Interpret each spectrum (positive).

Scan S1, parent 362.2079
169.1340 [999](C9H17N2O+)  197.1284 [735](C10H17N2O2+)  362.2080 [274](precursor)  265.1555 [205](C14H21N2O3+ loss of C5H7NO)  120.0796 [156]
86.0952 [149](C5H12N+)  217.1329 [110](C13H17N2O+)  229.1566 [104]  116.0698 [76](C5H10NO2+)  166.0861 [72](C9H12NO2+)
129.1014 [63](C6H13N2O+)  170.1366 [59]  245.1295 [59]  84.0795 [52](C5H10N+)  110.0705 [51](C5H8N3+)
198.1324 [45]  360.1945 [38]  263.1400 [33]  205.0970 [28]  266.1602 [26]
104.0528 [25]  84.0442 [25]  202.1064 [23]  167.0811 [23]  130.0482 [22]
229.1201 [22]  136.0776 [21]  244.1300 [21]
Likely formula C19H27N3O4 ([M+H]+, ion C19H28N3O4+). Eluted at 147 s.
Candidates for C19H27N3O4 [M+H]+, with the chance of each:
Pro-Val-Phe, CC(C)C(NC(=O)C1CCCN1)C(=O)NC(Cc1ccccc1)C(=O)O, p=0.47
not listed, p=0.53

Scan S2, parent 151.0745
107.0848 [999](C8H11+ loss of CO2)  151.0742 [802](precursor)  92.0628 [166]  116.0067 [145]  108.0939 [140]
104.0436 [127]  133.0639 [127](C9H9O+ loss of H2O)  109.0768 [105]  105.0720 [101]  115.9628 [79]
107.0382 [70]  109.0608 [66]
Likely formula C9H10O2 ([M+H]+, ion C9H11O2+). Eluted at 185 s.
Candidates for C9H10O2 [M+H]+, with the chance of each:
3,5-dimethylbenzoic acid, Cc1cc(C)cc(C(=O)O)c1, p=0.33
5-methylidene-3a,4,6,6a-tetrahydropentalene-1,3-dione, C=C1CC2C(=O)CC(=O)C2C1, p=0.04
2-ethylidene-5-methylidenehex-3-enedial, C=C(C=O)C=CC(C=O)=CC, p=0.04
not listed, p=0.59

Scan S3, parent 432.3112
414.2991 [999](C26H40NO3+ loss of H2O)  339.2645 [272]  201.1652 [186]  91.0555 [184]  232.1299 [179]
147.1160 [144](C11H15+)  161.1362 [140]  145.1002 [120](C11H13+)  159.1121 [117]  202.1713 [113](C15H22+•)
76.0419 [108]  322.2623 [100]  175.1564 [98]  213.1627 [98](C16H21+)  278.1748 [97](C16H24NO3+)
199.1470 [95](C15H19+)  119.0821 [93]  186.1308 [93]  227.1838 [93]  142.0728 [87]
311.2496 [87]  86.0970 [80](C5H12N+)  189.1664 [80]  121.0976 [77]  151.1139 [77]
238.1285 [77]  133.0984 [73]  191.1420 [73](C13H19O+)
Composition C26H42NO4+; not identified further. Eluted at 195 s.

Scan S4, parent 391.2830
355.2635 [999](C24H35O2+ loss of 2 H2O)  337.2510 [303](C24H33O+ loss of 3 H2O)  356.2667 [260]  373.2746 [250](C24H37O3+ loss of H2O)  195.1378 [123](C12H19O2+)
375.2795 [105]  123.0782 [103]  245.1920 [93]  159.1146 [85]  227.1736 [83]
235.0674 [81]  197.1277 [79]  338.2512 [79]  357.2619 [77]  207.1392 [75]
225.0487 [75]  133.0643 [69](C9H9O+)  319.2579 [69]  111.0814 [67]  145.0999 [67](C11H13+)
166.1275 [67]  175.1228 [67]  319.2374 [67]  143.0795 [63]  175.1530 [63]
119.0863 [61]  192.0826 [61]  269.1320 [61]
Composition C24H39O4+; not identified further. Eluted at 230 s.

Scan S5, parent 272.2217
90.0546 [999](C3H8NO2+)  110.0662 [122]  233.1239 [122]  95.0849 [117](C7H11+)  191.0881 [90]
185.1728 [81]  190.0827 [76]  140.9841 [74]  183.1744 [71](C12H23O+ loss of C3H7NO2)  85.0989 [67]
229.9692 [60]  231.1335 [51]  121.1025 [46]  141.9833 [46]  223.0258 [39]
165.0711 [32]
Likely formula C15H29NO3 ([M+H]+, ion C15H30NO3+). Eluted at 272 s.
Candidates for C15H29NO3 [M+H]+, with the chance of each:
2-(dodecanoylamino)propanoic acid, CCCCCCCCCCCC(=O)NC(C)C(=O)O, p=0.11
N-Dodecanoyl-N-methylglycine, CCCCCCCCCCCC(=O)N(C)CC(=O)O, p=0.08
not listed, p=0.81

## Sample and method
Organism listed for the study: Homo sapiens
MS platform: maXis
Preparation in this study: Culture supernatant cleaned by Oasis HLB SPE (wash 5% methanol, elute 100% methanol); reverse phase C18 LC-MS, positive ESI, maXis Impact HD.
Sample metadata: medium: brain heart infusion broth; method: C18 reverse phase, positive ESI, maXis Impact HD; extract: SPE, 100% methanol elution; strain: Parvimonas sp. F0139; setting: anaerobic; material: culture supernatant
Study: HMP cultures full set
